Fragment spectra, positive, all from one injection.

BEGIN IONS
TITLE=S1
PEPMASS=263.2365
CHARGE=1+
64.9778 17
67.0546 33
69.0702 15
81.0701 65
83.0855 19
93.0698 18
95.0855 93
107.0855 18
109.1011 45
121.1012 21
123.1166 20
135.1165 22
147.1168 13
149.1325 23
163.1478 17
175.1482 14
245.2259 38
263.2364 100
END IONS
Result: The ion is C18H31O+. Likely class: Fatty Acyls. Confidence 1.00. Eluted at 418 s.
Fragment ions: 67.0546 = C5H7+ | 69.0702 = C5H9+ | 81.0701 = C6H9+ | 83.0855 = C6H11+ | 93.0698 = C7H9+ | 95.0855 = C7H11+ | 107.0855 = C8H11+ | 109.1011 = C8H13+ | 121.1012 = C9H13+ | 123.1166 = C9H15+ | 135.1165 = C10H15+ | 147.1168 = C11H15+ | 149.1325 = C11H17+ | 163.1478 = C12H19+ | 175.1482 = C13H19+ (loss of C5H12O) | 245.2259 = C18H29+ (loss of H2O) | 263.2364 = C18H31O+ (precursor)

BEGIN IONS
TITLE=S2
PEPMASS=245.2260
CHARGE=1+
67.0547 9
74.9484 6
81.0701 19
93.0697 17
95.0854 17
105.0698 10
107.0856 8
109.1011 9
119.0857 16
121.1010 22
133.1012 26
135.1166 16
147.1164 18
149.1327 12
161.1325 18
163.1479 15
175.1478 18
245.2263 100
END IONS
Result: The ion is C18H29+. Confidence 1.00. Eluted at 418 s.
Fragment ions: 67.0547 = C5H7+ | 81.0701 = C6H9+ | 93.0697 = C7H9+ | 95.0854 = C7H11+ | 105.0698 = C8H9+ | 107.0856 = C8H11+ | 109.1011 = C8H13+ | 119.0857 = C9H11+ | 121.1010 = C9H13+ | 133.1012 = C10H13+ | 135.1166 = C10H15+ | 147.1164 = C11H15+ (loss of C7H14) | 149.1327 = C11H17+ (loss of C7H12) | 161.1325 = C12H17+ (loss of C6H12) | 163.1479 = C12H19+ (loss of C6H10) | 175.1478 = C13H19+ (loss of C5H10) | 245.2263 = C18H29+ (precursor)

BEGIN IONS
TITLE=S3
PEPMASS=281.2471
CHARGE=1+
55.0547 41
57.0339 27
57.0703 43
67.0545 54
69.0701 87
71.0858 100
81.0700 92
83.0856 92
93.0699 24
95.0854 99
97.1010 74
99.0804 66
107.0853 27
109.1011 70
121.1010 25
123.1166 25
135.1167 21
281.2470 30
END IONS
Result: The ion is C18H33O2+. Likely class: Fatty Acyls. Confidence 1.00. Eluted at 419 s.
Structure candidates for C18H34O3 [M+H-H2O]+, most likely first: 10-Oxooctadecanoic acid, CCCCCCCCC(=O)CCCCCCCCC(=O)O: 30% | FA 18:1+1O, CCCCCCCCC1OC1CCCCCCCC(=O)O: 3% | none of these: 67%
Fragment ions: 55.0547 = C4H7+ | 57.0339 = C3H5O+ | 57.0703 = C4H9+ | 67.0545 = C5H7+ | 69.0701 = C5H9+ | 71.0858 = C5H11+ | 81.0700 = C6H9+ | 83.0856 = C6H11+ | 93.0699 = C7H9+ | 95.0854 = C7H11+ | 97.1010 = C7H13+ | 99.0804 = C6H11O+ | 107.0853 = C8H11+ | 109.1011 = C8H13+ | 121.1010 = C9H13+ | 123.1166 = C9H15+ | 135.1167 = C10H15+ | 281.2470 = C18H33O2+ (precursor)

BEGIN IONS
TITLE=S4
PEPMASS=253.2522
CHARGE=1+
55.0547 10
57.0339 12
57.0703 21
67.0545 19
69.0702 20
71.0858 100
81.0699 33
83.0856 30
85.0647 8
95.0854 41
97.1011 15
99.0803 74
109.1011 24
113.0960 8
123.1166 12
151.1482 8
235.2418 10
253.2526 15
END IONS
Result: The ion is C17H33O+. Confidence 1.00. Eluted at 419 s.
Fragment ions: 55.0547 = C4H7+ | 57.0339 = C3H5O+ | 57.0703 = C4H9+ | 67.0545 = C5H7+ | 69.0702 = C5H9+ | 71.0858 = C5H11+ | 81.0699 = C6H9+ | 83.0856 = C6H11+ | 85.0647 = C5H9O+ | 95.0854 = C7H11+ | 97.1011 = C7H13+ | 99.0803 = C6H11O+ | 109.1011 = C8H13+ | 113.0960 = C7H13O+ | 123.1166 = C9H15+ | 151.1482 = C11H19+ | 235.2418 = C17H31+ (loss of H2O) | 253.2526 = C17H33O+ (precursor)

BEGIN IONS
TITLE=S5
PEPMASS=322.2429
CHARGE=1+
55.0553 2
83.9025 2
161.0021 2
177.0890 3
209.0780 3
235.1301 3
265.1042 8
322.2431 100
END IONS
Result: Unknown. Eluted at 420 s.

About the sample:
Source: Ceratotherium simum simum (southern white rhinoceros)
Mass spectrometer: Q Exactive
Preparation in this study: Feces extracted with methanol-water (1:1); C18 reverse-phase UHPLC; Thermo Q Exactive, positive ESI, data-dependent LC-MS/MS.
Sex: female
Health: healthy
Setting: zoo
Method: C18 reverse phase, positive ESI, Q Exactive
Extract: methanol-water (1:1)
Material: feces
Latitude and longitude as deposited: 32.88 N, 117.23 W
Data set: SD Zoo - Rhino fecal samples 2019
